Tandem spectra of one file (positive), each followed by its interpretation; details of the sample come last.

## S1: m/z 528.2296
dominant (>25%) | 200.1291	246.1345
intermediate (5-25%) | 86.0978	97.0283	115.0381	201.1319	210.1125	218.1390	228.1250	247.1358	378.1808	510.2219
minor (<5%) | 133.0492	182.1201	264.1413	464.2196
The ion is C21H38NO14+. Estimated probability 0.97. Observed at 0.9 min.
Annotated peaks: 97.0283 C5H5O2+; 115.0381 C5H7O3+; 133.0492 C5H9O4+; 200.1291 C10H18NO3+; 210.1125 C11H16NO3+; 218.1390 C10H20NO4+; 246.1345 C11H20NO5+

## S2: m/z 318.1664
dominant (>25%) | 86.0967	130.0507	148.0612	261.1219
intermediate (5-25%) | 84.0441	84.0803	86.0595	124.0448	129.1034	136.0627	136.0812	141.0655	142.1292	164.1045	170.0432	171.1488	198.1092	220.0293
Ion C13H24N3O6+, likely [M+H]+ of C13H23N3O6; structure open. Estimated probability 0.98. Observed at 1.0 min.
Structure candidates for C13H23N3O6 [M+H]+, most likely first: Leu-Gly-Glu, CC(C)CC(N)C(=O)NCC(=O)NC(CCC(=O)O)C(=O)O, p=0.09; Gly-Leu-Glu, CC(C)CC(NC(=O)CN)C(=O)NC(CCC(=O)O)C(=O)O, p=0.03; other, p=0.88
Annotated peaks: 84.0441 C4H6NO+; 84.0803 C5H10N+; 86.0595 C4H8NO+; 86.0967 C5H12N+; 130.0507 C5H8NO3+; 136.0627 C7H8N2O+•; 141.0655 C6H9N2O2+; 148.0612 C5H10NO4+; 171.1488 C9H19N2O+; 198.1092 C5H16N3O5+

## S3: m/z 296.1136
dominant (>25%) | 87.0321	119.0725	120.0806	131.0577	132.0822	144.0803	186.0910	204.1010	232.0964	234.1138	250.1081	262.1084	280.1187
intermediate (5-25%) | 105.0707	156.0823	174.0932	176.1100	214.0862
Ion C14H18NO6+, likely [M+H]+ of C14H17NO6; structure open. Estimated probability 0.86. Observed at 1.3 min.
Structure candidates for C14H17NO6 [M+H]+, most likely first: 2-[[(1R)-1-carboxy-2-phenylethyl]amino]pentanedioic acid, O=C(O)CCC(NC(Cc1ccccc1)C(=O)O)C(=O)O, p=0.19; other, p=0.81
Annotated peaks: 105.0707 C8H9+; 119.0725 C8H9N+•; 120.0806 C8H10N+; 144.0803 C10H10N+; 186.0910 C12H12NO+; 204.1010 C12H14NO2+; 214.0862 C13H12NO2+; 232.0964 C13H14NO3+; 234.1138 C13H16NO3+; 250.1081 C13H16NO4+

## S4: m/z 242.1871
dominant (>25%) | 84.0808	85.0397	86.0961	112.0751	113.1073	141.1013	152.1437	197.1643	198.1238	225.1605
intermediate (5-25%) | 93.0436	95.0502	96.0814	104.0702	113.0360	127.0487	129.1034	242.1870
Ion C12H24N3O2+, likely [M+H]+ of C12H23N3O2; structure open. Estimated probability 0.71. Observed at 1.3 min.
Structure candidates for C12H23N3O2 [M+H]+, most likely first: 3-(4-aminobutyl)-6-(2-methylpropyl)piperazine-2,5-dione, CC(C)CC1NC(=O)C(CCCCN)NC1=O, p=0.34; 3-(4-aminobutyl)-6-[(2S)-butan-2-yl]piperazine-2,5-dione, CCC(C)C1NC(=O)C(CCCCN)NC1=O (in silico), p=0.12; other, p=0.54
Annotated peaks: 84.0808 C5H10N+; 85.0397 C3H5N2O+; 86.0961 C5H12N+; 96.0814 C6H10N+; 104.0702 C4H10NO2+; 112.0751 C6H10NO+; 113.1073 C6H13N2+; 141.1013 C7H13N2O+; 152.1437 C10H18N+; 197.1643 C11H21N2O+; 198.1238 C9H16N3O2+; 225.1605 C12H21N2O2+; 242.1870 C12H24N3O2+ (precursor)

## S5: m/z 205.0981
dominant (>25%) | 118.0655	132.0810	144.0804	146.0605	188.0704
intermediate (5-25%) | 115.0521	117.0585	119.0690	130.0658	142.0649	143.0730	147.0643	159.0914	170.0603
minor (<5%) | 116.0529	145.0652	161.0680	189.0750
Level 2: Tryptophan | C11H12N2O2 | [M+H]+ | NC(Cc1c[nH]c2ccccc12)C(=O)O. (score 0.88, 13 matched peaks). Observed at 2.0 min.
Annotated peaks: 118.0655 C8H8N+; 130.0658 C9H8N+ indolylmethyl (quinolinium); 132.0810 C9H10N+; 142.0649 C10H8N+; 143.0730 C10H9N+•; 144.0804 C10H10N+; 146.0605 C9H8NO+; 159.0914 C10H11N2+ tryptophan immonium; 170.0603 C11H8NO+; 188.0704 C11H10NO2+

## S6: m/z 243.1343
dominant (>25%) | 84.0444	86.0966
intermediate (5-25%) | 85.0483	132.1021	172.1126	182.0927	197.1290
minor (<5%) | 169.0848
The ion is C11H19N2O4+. Class: Carboxylic acids and derivatives. Estimated probability 1.00. Observed at 2.5 min.
Annotated peaks: 84.0444 C4H6NO+; 86.0966 C5H12N+; 132.1021 C6H14NO2+; 197.1290 C10H17N2O2+

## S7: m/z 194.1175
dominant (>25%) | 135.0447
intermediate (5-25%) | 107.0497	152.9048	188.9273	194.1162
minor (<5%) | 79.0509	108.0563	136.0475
The ion is C11H16NO2+. Estimated probability 0.99. Observed at 4.8 min.
Annotated peaks: 107.0497 C7H7O+; 135.0447 C8H7O2+; 194.1162 C11H16NO2+ (precursor)

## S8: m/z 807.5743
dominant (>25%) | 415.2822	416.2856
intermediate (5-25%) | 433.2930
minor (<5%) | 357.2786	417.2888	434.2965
The ion is C48H80NaO8+. Class: Steroids and steroid derivatives. Estimated probability 0.97. Observed at 5.9 min.

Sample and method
Species: Prevotella bivia
Mass spectrometer: maXis
Run details: time: 72 h anaerobic incubation; medium: fecal culture medium with bile salts; material: bacterial culture; strain: Prevotella bivia DNF00188; method: polar C18 reverse phase, positive ESI, maXis Q-ToF; extract: methanol
Project: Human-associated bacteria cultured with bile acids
